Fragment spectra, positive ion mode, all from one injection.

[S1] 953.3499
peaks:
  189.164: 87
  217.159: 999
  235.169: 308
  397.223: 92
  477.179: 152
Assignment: Not annotated. Retention 330 s.

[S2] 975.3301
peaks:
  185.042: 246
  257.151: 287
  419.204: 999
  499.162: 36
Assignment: Unknown. Retention 330 s.

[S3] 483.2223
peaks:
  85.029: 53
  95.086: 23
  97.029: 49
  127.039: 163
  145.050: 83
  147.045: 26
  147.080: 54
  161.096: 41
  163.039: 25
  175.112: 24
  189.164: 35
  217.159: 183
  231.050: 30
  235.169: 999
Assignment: The ion is C24H35O10+. Estimated probability 0.99. Retention 333 s.
Peak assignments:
235.169 C15H23O2+
217.159 C15H21O+
161.096 C11H13O+
147.080 C10H11O+
145.050 C6H9O4+
127.039 C6H7O3+
97.029 C5H5O2+
85.029 C4H5O2+

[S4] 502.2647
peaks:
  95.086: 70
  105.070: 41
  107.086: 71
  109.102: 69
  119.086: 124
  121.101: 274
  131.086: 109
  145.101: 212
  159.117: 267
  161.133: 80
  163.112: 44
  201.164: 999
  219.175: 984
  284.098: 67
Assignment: C24H40NO10+; most likely C24H36O10 as [M+NH4]+. No structure assigned. Estimated probability 0.96. Retention 333 s.
Peak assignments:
284.098 C9H18NO9+
219.175 C15H23O+
201.164 C15H21+
163.112 C11H15O+
161.133 C12H17+
159.117 C12H15+
145.101 C11H13+
131.086 C10H11+
121.101 C9H13+
119.086 C9H11+
109.102 C8H13+
107.086 C8H11+
105.070 C8H9+
95.086 C7H11+

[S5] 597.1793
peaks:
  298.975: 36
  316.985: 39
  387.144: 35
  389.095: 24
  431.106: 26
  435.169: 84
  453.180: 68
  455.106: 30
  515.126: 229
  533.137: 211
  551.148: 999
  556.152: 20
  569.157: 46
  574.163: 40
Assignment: No annotation. Retention 333 s.

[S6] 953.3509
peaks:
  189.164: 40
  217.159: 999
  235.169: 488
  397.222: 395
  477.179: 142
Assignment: No confident match or formula. Retention 335 s.

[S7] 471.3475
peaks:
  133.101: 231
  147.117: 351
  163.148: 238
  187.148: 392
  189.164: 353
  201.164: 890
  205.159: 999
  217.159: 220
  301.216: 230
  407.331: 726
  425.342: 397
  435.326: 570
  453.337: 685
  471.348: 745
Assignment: The ion is C30H47O4+. Estimated probability 1.00. Retention 336 s.
Peak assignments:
471.348 C30H47O4+ precursor
453.337 C30H45O3+ (H2O lost)
435.326 C30H43O2+ (2 H2O lost)
425.342 C29H45O2+ (CH2O2 lost)
407.331 C29H43O+ (CH2O2 + H2O lost)
301.216 C20H29O2+
217.159 C15H21O+
205.159 C14H21O+
201.164 C15H21+
189.164 C14H21+
187.148 C14H19+
163.148 C12H19+
147.117 C11H15+
133.101 C10H13+

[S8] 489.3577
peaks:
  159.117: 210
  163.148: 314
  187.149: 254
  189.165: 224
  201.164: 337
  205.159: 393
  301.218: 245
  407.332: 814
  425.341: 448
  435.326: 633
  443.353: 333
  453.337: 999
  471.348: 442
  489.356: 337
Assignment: The ion is C30H49O5+. Class: Prenol lipids. Estimated probability 1.00. Retention 337 s.
Peak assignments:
489.356 C30H49O5+ precursor
471.348 C30H47O4+ (H2O lost)
453.337 C30H45O3+ (2 H2O lost)
443.353 C29H47O3+ (CH2O2 lost)
435.326 C30H43O2+ (3 H2O lost)
425.341 C29H45O2+ (CH2O2 + H2O lost)
407.332 C29H43O+ (CH6O4 lost)
301.218 C20H29O2+
205.159 C14H21O+
201.164 C15H21+
189.165 C14H21+
187.149 C14H19+
163.148 C12H19+
159.117 C12H15+

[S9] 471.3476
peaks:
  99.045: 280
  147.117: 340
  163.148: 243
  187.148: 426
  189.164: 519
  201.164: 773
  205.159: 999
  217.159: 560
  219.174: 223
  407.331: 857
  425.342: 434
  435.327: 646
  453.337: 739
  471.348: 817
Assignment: The ion is C30H47O4+. Estimated probability 1.00. Retention 337 s.
Peak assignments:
471.348 C30H47O4+ precursor
453.337 C30H45O3+ (H2O lost)
435.327 C30H43O2+ (2 H2O lost)
425.342 C29H45O2+ (CH2O2 lost)
407.331 C29H43O+ (CH2O2 + H2O lost)
219.174 C15H23O+
217.159 C15H21O+
205.159 C14H21O+
201.164 C15H21+
189.164 C14H21+
187.148 C14H19+
163.148 C12H19+
147.117 C11H15+
99.045 C5H7O2+

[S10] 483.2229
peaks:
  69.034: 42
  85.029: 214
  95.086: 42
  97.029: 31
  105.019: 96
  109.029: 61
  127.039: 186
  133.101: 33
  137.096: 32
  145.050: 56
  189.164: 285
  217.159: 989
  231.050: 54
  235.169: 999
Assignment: The ion is C24H35O10+. Estimated probability 0.97. Retention 339 s.
Peak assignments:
235.169 C15H23O2+
231.050 C9H11O7+
217.159 C15H21O+
189.164 C14H21+
145.050 C6H9O4+
127.039 C6H7O3+
109.029 C6H5O2+
105.019 C3H5O4+
95.086 C7H11+
85.029 C4H5O2+
69.034 C4H5O+

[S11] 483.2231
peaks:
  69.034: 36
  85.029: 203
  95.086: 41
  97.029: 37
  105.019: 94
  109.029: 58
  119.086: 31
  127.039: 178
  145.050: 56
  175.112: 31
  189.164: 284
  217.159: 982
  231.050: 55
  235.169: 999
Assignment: The ion is C24H35O10+. Estimated probability 0.97. Retention 340 s.
Peak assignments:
235.169 C15H23O2+
231.050 C9H11O7+
217.159 C15H21O+
189.164 C14H21+
145.050 C6H9O4+
127.039 C6H7O3+
109.029 C6H5O2+
105.019 C3H5O4+
95.086 C7H11+
85.029 C4H5O2+

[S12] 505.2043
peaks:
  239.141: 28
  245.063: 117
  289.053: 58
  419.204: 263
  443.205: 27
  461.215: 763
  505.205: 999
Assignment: C24H34NaO10+; most likely C24H34O10 as [M+Na]+. No structure assigned. Class: Prenol lipids. Estimated probability 0.96. Retention 341 s.
Peak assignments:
505.205 C24H34NaO10+ precursor
461.215 C23H34NaO8+ (CO2 lost)
419.204 C21H32NaO7+ (C3H2O3 lost)
289.053 C9H14NaO9+
245.063 C8H14NaO7+

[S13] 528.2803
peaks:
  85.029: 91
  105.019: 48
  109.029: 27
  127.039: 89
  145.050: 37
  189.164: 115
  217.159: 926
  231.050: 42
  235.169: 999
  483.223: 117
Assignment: C26H42NO10+; most likely C26H38O10 as [M+NH4]+. No structure assigned. Estimated probability 0.96. Retention 341 s.
Peak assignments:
483.223 C24H35O10+ (C2H7N lost)
235.169 C15H23O2+
231.050 C9H11O7+
217.159 C15H21O+
189.164 C14H21+
127.039 C6H7O3+
105.019 C3H5O4+
85.029 C4H5O2+

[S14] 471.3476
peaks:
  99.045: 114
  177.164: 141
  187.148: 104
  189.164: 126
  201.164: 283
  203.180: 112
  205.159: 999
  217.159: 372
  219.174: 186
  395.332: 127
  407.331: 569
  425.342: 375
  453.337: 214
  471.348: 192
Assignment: The ion is C30H47O4+. Estimated probability 1.00. Retention 341 s.
Peak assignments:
471.348 C30H47O4+ precursor
453.337 C30H45O3+ (H2O lost)
425.342 C29H45O2+ (CH2O2 lost)
407.331 C29H43O+ (CH2O2 + H2O lost)
395.332 C28H43O+ (C2H4O3 lost)
219.174 C15H23O+
217.159 C15H21O+
205.159 C14H21O+
203.180 C15H23+
201.164 C15H21+
189.164 C14H21+
187.148 C14H19+
177.164 C13H21+
99.045 C5H7O2+

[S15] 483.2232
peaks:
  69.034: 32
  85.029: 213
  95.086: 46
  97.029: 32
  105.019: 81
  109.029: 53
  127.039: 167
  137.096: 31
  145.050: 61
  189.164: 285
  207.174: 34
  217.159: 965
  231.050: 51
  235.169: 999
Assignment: The ion is C24H35O10+. Estimated probability 0.97. Retention 341 s.
Peak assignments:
235.169 C15H23O2+
231.050 C9H11O7+
217.159 C15H21O+
189.164 C14H21+
145.050 C6H9O4+
127.039 C6H7O3+
109.029 C6H5O2+
105.019 C3H5O4+
95.086 C7H11+
85.029 C4H5O2+

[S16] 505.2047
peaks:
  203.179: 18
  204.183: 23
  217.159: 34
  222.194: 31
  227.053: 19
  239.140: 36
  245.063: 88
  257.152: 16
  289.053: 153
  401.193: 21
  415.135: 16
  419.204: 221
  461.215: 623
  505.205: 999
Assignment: C24H34NaO10+; most likely C24H34O10 as [M+Na]+. No structure assigned. Class: Prenol lipids. Estimated probability 0.94. Retention 342 s.
Peak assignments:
505.205 C24H34NaO10+ precursor
461.215 C23H34NaO8+ (CO2 lost)
419.204 C21H32NaO7+ (C3H2O3 lost)
289.053 C9H14NaO9+
245.063 C8H14NaO7+
239.140 C15H20NaO+
217.159 C15H21O+

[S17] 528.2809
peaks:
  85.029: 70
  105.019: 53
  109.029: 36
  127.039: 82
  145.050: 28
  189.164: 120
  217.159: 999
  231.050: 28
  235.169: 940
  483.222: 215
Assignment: C26H42NO10+; most likely C26H38O10 as [M+NH4]+. No structure assigned. Estimated probability 0.96. Retention 342 s.
Peak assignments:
483.222 C24H35O10+ (C2H7N lost)
235.169 C15H23O2+
217.159 C15H21O+
189.164 C14H21+
127.039 C6H7O3+
105.019 C3H5O4+
85.029 C4H5O2+

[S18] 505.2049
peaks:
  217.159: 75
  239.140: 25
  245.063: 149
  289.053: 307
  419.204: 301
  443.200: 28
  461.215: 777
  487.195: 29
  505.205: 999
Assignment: C24H34NaO10+; most likely C24H34O10 as [M+Na]+. No structure assigned. Class: Prenol lipids. Estimated probability 0.94. Retention 343 s.
Peak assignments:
505.205 C24H34NaO10+ precursor
461.215 C23H34NaO8+ (CO2 lost)
419.204 C21H32NaO7+ (C3H2O3 lost)
289.053 C9H14NaO9+
245.063 C8H14NaO7+
217.159 C15H21O+

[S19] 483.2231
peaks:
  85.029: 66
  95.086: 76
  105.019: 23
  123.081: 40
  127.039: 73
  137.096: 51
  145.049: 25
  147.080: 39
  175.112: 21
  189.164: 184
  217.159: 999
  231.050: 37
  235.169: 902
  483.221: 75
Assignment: The ion is C24H35O10+. Estimated probability 0.99. Retention 344 s.
Peak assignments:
483.221 C24H35O10+ precursor
235.169 C15H23O2+
217.159 C15H21O+
189.164 C14H21+
137.096 C9H13O+
127.039 C6H7O3+
95.086 C7H11+
85.029 C4H5O2+

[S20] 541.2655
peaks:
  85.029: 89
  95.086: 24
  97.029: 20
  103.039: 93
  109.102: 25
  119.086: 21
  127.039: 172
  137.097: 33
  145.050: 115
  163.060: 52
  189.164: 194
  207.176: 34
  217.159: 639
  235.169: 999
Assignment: The ion is C27H41O11+. Class: Saccharolipids. Estimated probability 1.00. Retention 345 s.
Peak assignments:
235.169 C15H23O2+
217.159 C15H21O+
189.164 C14H21+
163.060 C6H11O5+
145.050 C6H9O4+
127.039 C6H7O3+
103.039 C4H7O3+
85.029 C4H5O2+

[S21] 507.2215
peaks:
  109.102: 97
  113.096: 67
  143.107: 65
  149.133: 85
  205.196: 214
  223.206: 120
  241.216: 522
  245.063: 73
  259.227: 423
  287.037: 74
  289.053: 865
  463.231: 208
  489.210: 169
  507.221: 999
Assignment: C24H36NaO10+; most likely C24H36O10 as [M+Na]+. No structure assigned. Estimated probability 0.98. Retention 346 s.
Peak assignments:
507.221 C24H36NaO10+ precursor
489.210 C24H34NaO9+ (H2O lost)
463.231 C23H36NaO8+ (CO2 lost)
289.053 C9H14NaO9+
287.037 C9H12NaO9+
259.227 C15H31O3+
245.063 C8H14NaO7+
241.216 C15H29O2+
223.206 C15H27O+
205.196 C15H25+
149.133 C11H17+
143.107 C8H15O2+
113.096 C7H13O+
109.102 C8H13+

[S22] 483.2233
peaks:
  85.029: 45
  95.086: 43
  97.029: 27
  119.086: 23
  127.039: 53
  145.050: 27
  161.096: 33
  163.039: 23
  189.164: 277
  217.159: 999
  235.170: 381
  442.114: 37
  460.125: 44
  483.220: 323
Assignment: The ion is C24H35O10+. Estimated probability 0.99. Retention 347 s.
Peak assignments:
483.220 C24H35O10+ precursor
235.170 C15H23O2+
217.159 C15H21O+
189.164 C14H21+
127.039 C6H7O3+
95.086 C7H11+
85.029 C4H5O2+

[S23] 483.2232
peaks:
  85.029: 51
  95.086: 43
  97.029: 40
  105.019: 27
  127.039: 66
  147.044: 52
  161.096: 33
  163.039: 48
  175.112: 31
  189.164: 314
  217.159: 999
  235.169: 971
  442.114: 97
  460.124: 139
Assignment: The ion is C24H35O10+. Estimated probability 0.99. Retention 348 s.
Peak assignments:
235.169 C15H23O2+
217.159 C15H21O+
189.164 C14H21+
163.039 C9H7O3+
147.044 C9H7O2+
127.039 C6H7O3+
95.086 C7H11+
85.029 C4H5O2+

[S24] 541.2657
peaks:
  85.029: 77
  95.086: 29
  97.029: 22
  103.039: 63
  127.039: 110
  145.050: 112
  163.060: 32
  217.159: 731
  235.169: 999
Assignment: The ion is C27H41O11+. Estimated probability 1.00. Retention 348 s.
Peak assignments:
235.169 C15H23O2+
217.159 C15H21O+
145.050 C6H9O4+
127.039 C6H7O3+
103.039 C4H7O3+
85.029 C4H5O2+

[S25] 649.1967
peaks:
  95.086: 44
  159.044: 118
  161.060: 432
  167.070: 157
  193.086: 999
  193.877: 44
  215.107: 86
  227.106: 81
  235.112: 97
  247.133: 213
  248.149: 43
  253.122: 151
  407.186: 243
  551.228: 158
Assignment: Unassigned. Retention 349 s.

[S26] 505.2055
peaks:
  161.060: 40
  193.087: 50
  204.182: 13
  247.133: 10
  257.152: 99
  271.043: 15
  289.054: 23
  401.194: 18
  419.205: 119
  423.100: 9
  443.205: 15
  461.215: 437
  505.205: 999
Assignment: C24H34NaO10+; most likely C24H34O10 as [M+Na]+. No structure assigned. Estimated probability 0.95. Retention 350 s.
Peak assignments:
505.205 C24H34NaO10+ precursor
461.215 C23H34NaO8+ (CO2 lost)
419.205 C21H32NaO7+ (C3H2O3 lost)
401.194 C21H30NaO6+
289.054 C9H14NaO9+
257.152 C15H22NaO2+
193.087 C11H13O3+
161.060 C10H9O2+

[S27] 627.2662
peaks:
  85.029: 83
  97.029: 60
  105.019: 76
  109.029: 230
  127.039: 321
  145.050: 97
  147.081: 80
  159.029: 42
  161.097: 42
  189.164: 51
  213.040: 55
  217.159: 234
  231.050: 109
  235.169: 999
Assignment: The ion is C30H43O14+. Estimated probability 0.98. Retention 350 s.
Peak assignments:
235.169 C15H23O2+
231.050 C9H11O7+
217.159 C15H21O+
213.040 C9H9O6+
189.164 C14H21+
161.097 C11H13O+
159.029 C6H7O5+
147.081 C10H11O+
145.050 C6H9O4+
127.039 C6H7O3+
109.029 C6H5O2+
105.019 C3H5O4+
97.029 C5H5O2+
85.029 C4H5O2+

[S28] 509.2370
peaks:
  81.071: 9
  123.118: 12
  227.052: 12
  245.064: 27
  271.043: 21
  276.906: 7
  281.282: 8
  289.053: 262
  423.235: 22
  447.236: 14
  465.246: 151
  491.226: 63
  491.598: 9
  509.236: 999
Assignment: C24H38NaO10+; most likely C24H38O10 as [M+Na]+. No structure assigned. Estimated probability 0.98. Retention 350 s.
Peak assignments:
509.236 C24H38NaO10+ precursor
491.226 C24H36NaO9+ (H2O lost)
465.246 C23H38NaO8+ (CO2 lost)
447.236 C23H36NaO7+ (CH2O3 lost)
423.235 C21H36NaO7+ (C3H2O3 lost)
289.053 C9H14NaO9+
271.043 C9H12NaO8+
245.064 C8H14NaO7+
227.052 C8H12NaO6+
123.118 C9H15+

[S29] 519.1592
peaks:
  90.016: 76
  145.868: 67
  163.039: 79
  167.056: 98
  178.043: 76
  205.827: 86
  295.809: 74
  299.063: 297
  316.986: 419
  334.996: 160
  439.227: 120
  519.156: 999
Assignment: Unassigned. Retention 351 s.

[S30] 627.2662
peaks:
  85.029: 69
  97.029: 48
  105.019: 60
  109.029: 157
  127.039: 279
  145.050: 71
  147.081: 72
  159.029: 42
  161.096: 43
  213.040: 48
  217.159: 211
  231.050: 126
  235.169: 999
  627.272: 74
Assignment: The ion is C30H43O14+. Estimated probability 0.98. Retention 351 s.
Peak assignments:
627.272 C30H43O14+ precursor
235.169 C15H23O2+
231.050 C9H11O7+
217.159 C15H21O+
213.040 C9H9O6+
161.096 C11H13O+
159.029 C6H7O5+
147.081 C10H11O+
145.050 C6H9O4+
127.039 C6H7O3+
109.029 C6H5O2+
105.019 C3H5O4+
97.029 C5H5O2+
85.029 C4H5O2+

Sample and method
Sample origin: Petasites hybridus
Mass spectrometer: Orbitrap Fusion
Study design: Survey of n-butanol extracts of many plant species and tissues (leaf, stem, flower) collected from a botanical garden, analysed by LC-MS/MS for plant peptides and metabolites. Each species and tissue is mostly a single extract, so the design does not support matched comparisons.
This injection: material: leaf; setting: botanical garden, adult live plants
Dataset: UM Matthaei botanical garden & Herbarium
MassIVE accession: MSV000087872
